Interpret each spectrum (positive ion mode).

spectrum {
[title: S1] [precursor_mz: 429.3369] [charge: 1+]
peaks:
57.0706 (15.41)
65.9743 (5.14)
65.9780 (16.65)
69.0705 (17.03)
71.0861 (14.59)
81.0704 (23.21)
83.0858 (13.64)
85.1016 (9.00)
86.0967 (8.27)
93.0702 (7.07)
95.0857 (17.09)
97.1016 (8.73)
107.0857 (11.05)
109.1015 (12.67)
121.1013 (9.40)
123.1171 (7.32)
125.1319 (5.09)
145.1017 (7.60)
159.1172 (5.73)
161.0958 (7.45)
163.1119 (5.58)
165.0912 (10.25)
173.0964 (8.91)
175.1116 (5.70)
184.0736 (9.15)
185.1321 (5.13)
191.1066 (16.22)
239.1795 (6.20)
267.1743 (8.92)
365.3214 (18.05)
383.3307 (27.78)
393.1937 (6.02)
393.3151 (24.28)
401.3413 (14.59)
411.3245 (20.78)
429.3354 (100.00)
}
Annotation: Level 4: C28H45O3+. RT 24.6 min.
Peak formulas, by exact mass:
  429.3354: precursor
  401.3413: C27H45O2+
  393.3151: C28H41O+
  383.3307: C27H43O+
  365.3214: C27H41+
  239.1795: C18H23+
  191.1066: C12H15O2+
  185.1321: C14H17+
  175.1116: C12H15O+
  173.0964: C12H13O+
  165.0912: C10H13O2+
  163.1119: C11H15O+
  161.0958: C11H13O+
  159.1172: C12H15+
  145.1017: C11H13+
  125.1319: C9H17+
  123.1171: C9H15+
  121.1013: C9H13+
  109.1015: C8H13+
  107.0857: C8H11+
  97.1016: C7H13+
  95.0857: C7H11+
  93.0702: C7H9+
  85.1016: C6H13+
  83.0858: C6H11+
  81.0704: C6H9+
  71.0861: C5H11+
  69.0705: C5H9+
  57.0706: C4H9+

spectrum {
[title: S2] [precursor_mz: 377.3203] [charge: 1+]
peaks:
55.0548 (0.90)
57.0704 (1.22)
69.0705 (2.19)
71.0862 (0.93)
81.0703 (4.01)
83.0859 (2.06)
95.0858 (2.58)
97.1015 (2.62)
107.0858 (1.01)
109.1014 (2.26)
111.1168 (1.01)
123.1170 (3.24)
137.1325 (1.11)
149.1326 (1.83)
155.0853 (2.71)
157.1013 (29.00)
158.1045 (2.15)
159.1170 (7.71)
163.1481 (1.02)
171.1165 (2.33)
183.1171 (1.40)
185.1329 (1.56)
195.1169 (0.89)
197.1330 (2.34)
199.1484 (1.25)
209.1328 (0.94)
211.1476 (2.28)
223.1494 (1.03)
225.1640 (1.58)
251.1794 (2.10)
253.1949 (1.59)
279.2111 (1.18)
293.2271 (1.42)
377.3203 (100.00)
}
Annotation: Composition C28H41+; not identified further. Likely class: Steroids and steroid derivatives. (p = 0.93). RT 24.7 min.
Peak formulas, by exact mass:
  377.3203: precursor
  293.2271: C22H29+
  279.2111: C21H27+
  253.1949: C19H25+
  251.1794: C19H23+
  225.1640: C17H21+
  211.1476: C16H19+
  199.1484: C15H19+
  197.1330: C15H17+
  185.1329: C14H17+
  183.1171: C14H15+
  171.1165: C13H15+
  159.1170: C12H15+
  157.1013: C12H13+
  155.0853: C12H11+
  149.1326: C11H17+
  123.1170: C9H15+
  109.1014: C8H13+
  97.1015: C7H13+
  95.0858: C7H11+
  83.0859: C6H11+
  81.0703: C6H9+
  69.0705: C5H9+
  57.0704: C4H9+

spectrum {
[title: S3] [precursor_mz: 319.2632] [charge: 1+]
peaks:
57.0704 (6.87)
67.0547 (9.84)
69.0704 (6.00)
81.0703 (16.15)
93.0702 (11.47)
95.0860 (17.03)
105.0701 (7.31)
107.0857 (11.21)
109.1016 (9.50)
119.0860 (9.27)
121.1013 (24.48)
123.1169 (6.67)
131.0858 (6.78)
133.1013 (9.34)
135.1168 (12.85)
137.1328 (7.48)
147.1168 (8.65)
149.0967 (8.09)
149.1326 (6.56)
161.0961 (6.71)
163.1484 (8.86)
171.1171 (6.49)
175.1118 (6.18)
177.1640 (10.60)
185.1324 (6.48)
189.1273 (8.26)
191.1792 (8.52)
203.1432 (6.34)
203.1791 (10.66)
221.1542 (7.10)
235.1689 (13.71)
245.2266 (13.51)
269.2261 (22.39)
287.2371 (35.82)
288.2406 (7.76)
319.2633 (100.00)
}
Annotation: C21H34O2, seen as [M+H]+: FA 20:4 methyl ester. (fatty acid ester). RT 24.7 min.
Peak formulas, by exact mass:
  319.2633: precursor
  287.2371: C20H31O+
  269.2261: C20H29+
  245.2266: C18H29+
  235.1689: C15H23O2+
  221.1542: C14H21O2+
  203.1791: C15H23+
  203.1432: C14H19O+
  191.1792: C14H23+
  189.1273: C13H17O+
  177.1640: C13H21+
  175.1118: C12H15O+
  171.1171: C13H15+
  163.1484: C12H19+
  161.0961: C11H13O+
  149.1326: C11H17+
  149.0967: C10H13O+
  147.1168: C11H15+
  137.1328: C10H17+
  135.1168: C10H15+
  133.1013: C10H13+
  131.0858: C10H11+
  123.1169: C9H15+
  121.1013: C9H13+
  119.0860: C9H11+
  109.1016: C8H13+
  107.0857: C8H11+
  105.0701: C8H9+
  95.0860: C7H11+
  93.0702: C7H9+

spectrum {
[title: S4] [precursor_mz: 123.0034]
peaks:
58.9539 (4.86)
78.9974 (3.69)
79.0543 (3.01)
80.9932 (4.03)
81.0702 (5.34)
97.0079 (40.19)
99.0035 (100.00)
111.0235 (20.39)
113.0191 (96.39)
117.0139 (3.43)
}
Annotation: Not annotated. RT 24.8 min.

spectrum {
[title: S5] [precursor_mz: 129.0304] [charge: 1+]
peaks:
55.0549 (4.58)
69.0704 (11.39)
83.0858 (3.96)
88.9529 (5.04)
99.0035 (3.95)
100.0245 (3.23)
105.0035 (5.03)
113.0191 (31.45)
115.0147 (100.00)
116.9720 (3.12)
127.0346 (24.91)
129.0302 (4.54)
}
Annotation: No annotation. RT 24.8 min.

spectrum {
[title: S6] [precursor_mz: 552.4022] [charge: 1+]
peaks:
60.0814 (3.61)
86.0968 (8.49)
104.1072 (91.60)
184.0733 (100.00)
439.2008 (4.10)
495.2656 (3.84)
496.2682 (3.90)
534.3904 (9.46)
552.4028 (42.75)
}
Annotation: [M+H]+ of LPC 20:0, C28H58NO7P (rule-based lipid annotation). RT 24.8 min.
Peak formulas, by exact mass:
  552.4028: precursor
  184.0733: C5H15NO4P+
  104.1072: C5H14NO+
  86.0968: C5H12N+

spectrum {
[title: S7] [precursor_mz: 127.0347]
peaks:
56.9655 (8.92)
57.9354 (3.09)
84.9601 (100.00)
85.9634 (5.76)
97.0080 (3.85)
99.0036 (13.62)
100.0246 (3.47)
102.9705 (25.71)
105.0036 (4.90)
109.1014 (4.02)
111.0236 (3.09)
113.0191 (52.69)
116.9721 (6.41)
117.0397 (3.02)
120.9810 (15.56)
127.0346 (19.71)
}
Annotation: Not annotated. RT 24.8 min.

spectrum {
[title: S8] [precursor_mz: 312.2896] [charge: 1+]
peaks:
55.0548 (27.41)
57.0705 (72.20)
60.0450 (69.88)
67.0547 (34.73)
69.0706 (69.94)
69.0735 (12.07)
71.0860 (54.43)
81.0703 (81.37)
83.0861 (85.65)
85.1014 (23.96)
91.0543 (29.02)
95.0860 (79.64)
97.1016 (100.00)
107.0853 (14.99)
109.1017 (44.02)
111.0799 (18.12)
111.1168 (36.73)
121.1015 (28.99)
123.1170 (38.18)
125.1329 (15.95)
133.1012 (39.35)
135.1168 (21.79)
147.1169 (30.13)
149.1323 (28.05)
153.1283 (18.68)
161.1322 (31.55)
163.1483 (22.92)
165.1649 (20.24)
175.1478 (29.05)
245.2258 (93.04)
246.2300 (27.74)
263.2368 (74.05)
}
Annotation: Composition C19H38NO2+; not identified further. (p = 0.94). RT 24.9 min.
Peak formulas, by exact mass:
  263.2368: C18H31O+
  165.1649: C12H21+
  163.1483: C12H19+
  161.1322: C12H17+
  153.1283: C10H17O+
  149.1323: C11H17+
  147.1169: C11H15+
  135.1168: C10H15+
  133.1012: C10H13+
  125.1329: C9H17+
  123.1170: C9H15+
  121.1015: C9H13+
  111.1168: C8H15+
  111.0799: C7H11O+
  109.1017: C8H13+
  107.0853: C8H11+
  97.1016: C7H13+
  95.0860: C7H11+
  91.0543: C7H7+
  85.1014: C6H13+
  83.0861: C6H11+
  81.0703: C6H9+
  71.0860: C5H11+
  69.0706: C5H9+
  67.0547: C5H7+
  57.0705: C4H9+
  55.0548: C4H7+

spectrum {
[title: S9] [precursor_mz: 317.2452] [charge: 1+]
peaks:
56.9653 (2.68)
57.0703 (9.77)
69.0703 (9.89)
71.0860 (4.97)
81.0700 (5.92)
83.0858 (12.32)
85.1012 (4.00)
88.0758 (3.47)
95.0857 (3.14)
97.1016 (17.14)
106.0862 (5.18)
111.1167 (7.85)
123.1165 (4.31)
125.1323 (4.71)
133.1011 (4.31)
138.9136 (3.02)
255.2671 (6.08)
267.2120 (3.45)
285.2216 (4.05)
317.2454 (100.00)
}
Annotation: Composition C19H34NaO2+; not identified further. This ion alone may not settle the call. (p = 0.94). RT 24.9 min.
Peak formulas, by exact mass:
  317.2454: precursor
  133.1011: C10H13+
  125.1323: C9H17+
  123.1165: C9H15+
  111.1167: C8H15+
  97.1016: C7H13+
  95.0857: C7H11+
  85.1012: C6H13+
  83.0858: C6H11+
  81.0700: C6H9+
  71.0860: C5H11+
  69.0703: C5H9+
  57.0703: C4H9+

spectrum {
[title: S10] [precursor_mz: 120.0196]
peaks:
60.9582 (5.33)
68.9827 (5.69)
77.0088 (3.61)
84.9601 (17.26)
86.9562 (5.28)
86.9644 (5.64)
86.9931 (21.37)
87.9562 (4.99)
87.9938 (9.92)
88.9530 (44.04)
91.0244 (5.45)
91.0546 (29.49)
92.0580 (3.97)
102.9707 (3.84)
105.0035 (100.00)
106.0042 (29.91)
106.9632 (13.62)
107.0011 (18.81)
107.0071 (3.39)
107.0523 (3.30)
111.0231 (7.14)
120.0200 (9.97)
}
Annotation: No confident match or formula. RT 25.0 min.

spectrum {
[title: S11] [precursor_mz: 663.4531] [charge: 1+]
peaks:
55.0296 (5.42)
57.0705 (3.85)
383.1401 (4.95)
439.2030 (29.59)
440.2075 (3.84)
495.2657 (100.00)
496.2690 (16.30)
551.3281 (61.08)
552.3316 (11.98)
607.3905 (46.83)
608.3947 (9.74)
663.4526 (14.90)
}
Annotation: Tris(2,4-di-tert-butylphenyl)phosphate, C42H63O4P, [M+H]+, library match (level 2). SMILES CC(C)(C)c1ccc(OP(=O)(Oc2ccc(C(C)(C)C)cc2C(C)(C)C)Oc2ccc(C(C)(C)C)cc2C(C)(C)C)c(C(C)(C)C)c1. Class: Organic acids and derivatives > Organic phosphoric acids and derivatives. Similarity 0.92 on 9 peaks. RT 25.0 min.
Peak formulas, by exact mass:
  663.4526: precursor
  607.3905: C38H56O4P+
  551.3281: C34H48O4P+
  495.2657: C30H40O4P+
  439.2030: C26H32O4P+
  383.1401: C22H24O4P+

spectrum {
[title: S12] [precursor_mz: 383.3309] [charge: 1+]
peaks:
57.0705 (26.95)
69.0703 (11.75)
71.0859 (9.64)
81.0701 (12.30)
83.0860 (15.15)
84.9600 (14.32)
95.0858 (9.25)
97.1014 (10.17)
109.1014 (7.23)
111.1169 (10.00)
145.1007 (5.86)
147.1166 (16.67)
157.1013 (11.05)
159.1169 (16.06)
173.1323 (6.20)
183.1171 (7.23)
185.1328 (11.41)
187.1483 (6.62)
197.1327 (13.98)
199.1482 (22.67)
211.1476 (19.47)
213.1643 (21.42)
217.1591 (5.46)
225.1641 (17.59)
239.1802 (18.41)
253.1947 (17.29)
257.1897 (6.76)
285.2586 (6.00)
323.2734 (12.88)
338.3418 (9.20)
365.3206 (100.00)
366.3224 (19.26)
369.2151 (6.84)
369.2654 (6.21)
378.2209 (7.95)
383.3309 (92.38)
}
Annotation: Composition C27H43O+; not identified further. Likely class: Steroids and steroid derivatives. (p = 0.96). RT 25.1 min.
Peak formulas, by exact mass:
  383.3309: precursor
  365.3206: C27H41+
  323.2734: C24H35+
  285.2586: C21H33+
  257.1897: C18H25O+
  253.1947: C19H25+
  239.1802: C18H23+
  225.1641: C17H21+
  217.1591: C15H21O+
  213.1643: C16H21+
  211.1476: C16H19+
  199.1482: C15H19+
  197.1327: C15H17+
  187.1483: C14H19+
  185.1328: C14H17+
  183.1171: C14H15+
  173.1323: C13H17+
  159.1169: C12H15+
  157.1013: C12H13+
  147.1166: C11H15+
  145.1007: C11H13+
  111.1169: C8H15+
  109.1014: C8H13+
  97.1014: C7H13+
  95.0858: C7H11+
  83.0860: C6H11+
  81.0701: C6H9+
  71.0859: C5H11+
  69.0703: C5H9+
  57.0705: C4H9+

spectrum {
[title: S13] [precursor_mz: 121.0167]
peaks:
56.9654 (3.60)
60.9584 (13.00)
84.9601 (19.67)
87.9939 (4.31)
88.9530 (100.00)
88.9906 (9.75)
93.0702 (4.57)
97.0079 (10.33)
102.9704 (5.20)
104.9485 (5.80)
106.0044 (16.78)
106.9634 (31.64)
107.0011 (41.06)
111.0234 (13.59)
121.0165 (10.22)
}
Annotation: Unassigned. RT 25.1 min.

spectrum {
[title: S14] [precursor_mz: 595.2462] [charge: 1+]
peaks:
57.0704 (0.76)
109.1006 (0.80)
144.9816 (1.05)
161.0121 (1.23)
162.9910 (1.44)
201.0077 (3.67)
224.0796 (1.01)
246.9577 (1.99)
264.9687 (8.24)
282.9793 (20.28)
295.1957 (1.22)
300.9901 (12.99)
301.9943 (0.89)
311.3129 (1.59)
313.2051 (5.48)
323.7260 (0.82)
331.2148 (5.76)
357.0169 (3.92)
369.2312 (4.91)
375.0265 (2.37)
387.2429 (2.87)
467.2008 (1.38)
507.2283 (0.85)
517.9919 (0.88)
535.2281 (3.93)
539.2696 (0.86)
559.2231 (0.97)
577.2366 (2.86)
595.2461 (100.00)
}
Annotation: Unassigned. RT 25.1 min.

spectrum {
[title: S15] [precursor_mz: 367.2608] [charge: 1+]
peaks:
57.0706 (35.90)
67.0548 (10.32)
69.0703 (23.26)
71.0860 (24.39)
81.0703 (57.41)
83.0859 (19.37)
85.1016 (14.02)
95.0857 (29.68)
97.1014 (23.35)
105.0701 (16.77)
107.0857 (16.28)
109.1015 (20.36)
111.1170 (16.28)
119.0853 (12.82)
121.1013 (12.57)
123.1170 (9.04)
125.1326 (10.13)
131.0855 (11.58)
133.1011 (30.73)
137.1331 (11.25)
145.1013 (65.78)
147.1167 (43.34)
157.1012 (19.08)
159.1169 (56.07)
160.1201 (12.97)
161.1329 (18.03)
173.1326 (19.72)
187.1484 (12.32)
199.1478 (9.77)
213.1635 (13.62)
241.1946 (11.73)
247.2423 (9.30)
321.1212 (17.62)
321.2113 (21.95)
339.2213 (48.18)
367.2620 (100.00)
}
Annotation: Composition C23H36NaO2+; not identified further. This ion alone may not settle the call. (p = 0.98). RT 25.1 min.
Peak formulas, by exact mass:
  367.2620: precursor
  247.2423: C18H31+
  241.1946: C18H25+
  213.1635: C16H21+
  199.1478: C15H19+
  187.1484: C14H19+
  173.1326: C13H17+
  161.1329: C12H17+
  159.1169: C12H15+
  157.1012: C12H13+
  147.1167: C11H15+
  145.1013: C11H13+
  137.1331: C10H17+
  133.1011: C10H13+
  131.0855: C10H11+
  125.1326: C9H17+
  123.1170: C9H15+
  121.1013: C9H13+
  119.0853: C9H11+
  111.1170: C8H15+
  109.1015: C8H13+
  107.0857: C8H11+
  105.0701: C8H9+
  97.1014: C7H13+
  95.0857: C7H11+
  85.1016: C6H13+
  83.0859: C6H11+
  81.0703: C6H9+
  71.0860: C5H11+
  69.0703: C5H9+
  67.0548: C5H7+
  57.0706: C4H9+

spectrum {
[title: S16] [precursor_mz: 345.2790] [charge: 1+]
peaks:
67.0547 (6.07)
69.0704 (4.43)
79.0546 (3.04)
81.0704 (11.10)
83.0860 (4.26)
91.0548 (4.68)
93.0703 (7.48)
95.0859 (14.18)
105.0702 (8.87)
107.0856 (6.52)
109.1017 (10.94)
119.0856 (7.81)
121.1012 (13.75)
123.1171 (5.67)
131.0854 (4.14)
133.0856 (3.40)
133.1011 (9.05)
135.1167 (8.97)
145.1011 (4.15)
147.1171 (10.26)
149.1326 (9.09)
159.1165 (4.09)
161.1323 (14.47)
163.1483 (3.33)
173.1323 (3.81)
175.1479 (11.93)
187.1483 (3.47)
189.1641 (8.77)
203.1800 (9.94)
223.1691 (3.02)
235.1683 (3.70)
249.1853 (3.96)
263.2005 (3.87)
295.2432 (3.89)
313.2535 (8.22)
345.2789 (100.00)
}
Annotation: Composition C23H37O2+; not identified further. (p = 1.00). RT 25.1 min.
Peak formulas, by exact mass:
  345.2789: precursor
  313.2535: C22H33O+
  295.2432: C22H31+
  263.2005: C17H27O2+
  249.1853: C16H25O2+
  223.1691: C14H23O2+
  203.1800: C15H23+
  189.1641: C14H21+
  187.1483: C14H19+
  175.1479: C13H19+
  173.1323: C13H17+
  163.1483: C12H19+
  161.1323: C12H17+
  159.1165: C12H15+
  149.1326: C11H17+
  147.1171: C11H15+
  145.1011: C11H13+
  135.1167: C10H15+
  133.1011: C10H13+
  131.0854: C10H11+
  123.1171: C9H15+
  121.1012: C9H13+
  119.0856: C9H11+
  109.1017: C8H13+
  107.0856: C8H11+
  105.0702: C8H9+
  95.0859: C7H11+
  93.0703: C7H9+
  91.0548: C7H7+
  83.0860: C6H11+
  81.0704: C6H9+
  79.0546: C6H7+
  69.0704: C5H9+
  67.0547: C5H7+

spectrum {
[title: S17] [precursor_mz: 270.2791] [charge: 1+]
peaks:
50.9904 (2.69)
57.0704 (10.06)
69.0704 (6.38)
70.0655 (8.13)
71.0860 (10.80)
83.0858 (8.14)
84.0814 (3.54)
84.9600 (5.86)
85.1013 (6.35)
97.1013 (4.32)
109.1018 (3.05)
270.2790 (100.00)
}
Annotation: Composition C17H36NO+; not identified further. (p = 0.99). RT 25.3 min.
Candidates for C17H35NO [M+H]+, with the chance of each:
  0.25 N-heptadecylidenehydroxylamine, CCCCCCCCCCCCCCCCC=NO
  0.05 1-deoxymethyl-3-dehydrosphinganine, CCCCCCCCCCCCCCCC(=O)CN
  0.70 not listed
Peak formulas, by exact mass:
  270.2790: precursor
  109.1018: C8H13+
  97.1013: C7H13+
  85.1013: C6H13+
  84.0814: C5H10N+
  83.0858: C6H11+
  71.0860: C5H11+
  70.0655: C4H8N+
  69.0704: C5H9+
  57.0704: C4H9+

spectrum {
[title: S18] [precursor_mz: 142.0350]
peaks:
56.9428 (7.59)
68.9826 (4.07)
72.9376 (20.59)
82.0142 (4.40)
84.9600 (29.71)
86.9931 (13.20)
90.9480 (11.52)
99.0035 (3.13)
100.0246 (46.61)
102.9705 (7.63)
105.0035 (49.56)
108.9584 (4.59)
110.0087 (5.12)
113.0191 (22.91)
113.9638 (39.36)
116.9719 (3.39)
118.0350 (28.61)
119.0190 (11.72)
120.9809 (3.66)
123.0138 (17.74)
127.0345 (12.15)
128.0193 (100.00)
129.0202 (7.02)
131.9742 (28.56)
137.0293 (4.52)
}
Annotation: No confident match or formula. RT 25.3 min.

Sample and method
Organism: Pavona decussata
Acquired on: ThermoTM Q-ExactiveTM mass spectrometer
Preparation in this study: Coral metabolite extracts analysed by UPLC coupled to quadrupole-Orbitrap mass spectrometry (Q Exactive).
Sample: material: coral
Title: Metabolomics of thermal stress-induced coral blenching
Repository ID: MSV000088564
